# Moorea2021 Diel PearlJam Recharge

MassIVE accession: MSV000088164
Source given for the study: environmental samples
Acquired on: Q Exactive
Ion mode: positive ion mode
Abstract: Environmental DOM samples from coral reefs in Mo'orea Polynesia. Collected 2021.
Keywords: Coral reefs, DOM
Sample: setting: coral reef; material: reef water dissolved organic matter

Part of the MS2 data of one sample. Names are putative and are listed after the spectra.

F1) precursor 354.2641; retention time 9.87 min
81.0701   61 = C6H9+
95.0855   18 = C7H11+
107.0853   23 = C8H11+
117.0547   98 = C5H9O3+
121.1007   20 = C9H13+
139.0153   31
149.0596   18 = C9H9O2+
213.1487   37 = C12H21O3+
214.1514   39
215.1551   56
227.1640   27 = C13H23O3+
228.1678   27
229.1709   56
233.0780   19
243.1231   68
273.2213   100 = C19H29O+
301.2154   28
319.2261   26 = C20H31O3+
F2) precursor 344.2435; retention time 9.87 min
81.0700   13 = C6H9+
95.0491   14 = C6H7O+
95.0854   12 = C7H11+
107.0858   22 = C8H11+
109.0650   12 = C7H9O+
109.1012   13 = C8H13+
119.0857   13 = C9H11+
137.0600   100 = C8H9O2+
155.0705   28 = C8H11O3+
156.1024   50 = C8H14NO2+
169.0859   15 = C9H13O3+
249.1859   13 = C16H25O2+
257.1540   18
277.1804   14 = C17H25O3+
281.2119   25 = C17H29O3+
309.2047   14
326.2845   15
327.1988   18
F3) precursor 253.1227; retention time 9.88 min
95.0857   10 = C7H11+
98.9842   7
107.0859   7 = C8H11+
109.1012   11
123.0803   7 = C8H11O+
133.1014   7 = C10H13+
137.0963   17 = C9H13O+
151.1121   9
153.0912   11 = C9H13O2+
175.0756   74 = C11H11O2+
175.1484   7
193.1016   25 = C15H13+
207.0814   7 = C15H11O+
207.1172   13 = C16H15+
211.0944   37
221.1539   9
235.1120   100 = C17H15O+
253.1223   41 = precursor
F4) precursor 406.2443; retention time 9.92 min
81.0701   3
83.0494   5 = C5H7O+
95.0492   2
95.0858   4
97.0651   3
107.0855   2
109.1012   2
111.0441   20 = C6H7O2+
115.0756   8 = C6H11O2+
129.0548   10 = C6H9O3+
133.1015   2
143.0704   16 = C7H11O3+
161.0814   11 = C7H13O4+
167.1068   2
203.0915   2
217.1070   2
229.1438   100 = C12H21O4+
357.2285   3
F5) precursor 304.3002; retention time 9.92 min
81.0701   1
90.9768   2
91.0544   33 = C7H7+
93.0702   1
95.0857   2 = C7H11+
105.0343   1
107.0855   1 = C8H11+
109.1013   1
113.0596   4
121.1011   1
131.0703   1
153.1277   1
212.2375   20 = C14H30N+
227.1434   2
255.1593   1
269.1548   2
287.1659   2
304.3002   100 = precursor

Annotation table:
F1 (354.2641): Ion C20H36NO4+, likely [M+NH4]+ of C20H32O4; structure open.
F2 (344.2435): Ion formula C18H34NO5+; adduct and structure open.
F3 (253.1227): Ion formula C17H17O2+; adduct and structure open.
F4 (406.2443): Ion C19H36NO8+, likely [M+NH4]+ of C19H32O8; structure open.
F5 (304.3002): Benzododecinium, CCCCCCCCCCCC[N+](C)(C)Cc1ccccc1 or a close isomer (C21H38N, [M]+). Class: Benzene and substituted derivatives.
Structure candidates for C21H38N [M]+, most likely first: Benzododecinium, CCCCCCCCCCCC[N+](C)(C)Cc1ccccc1 0.92; something else 0.08
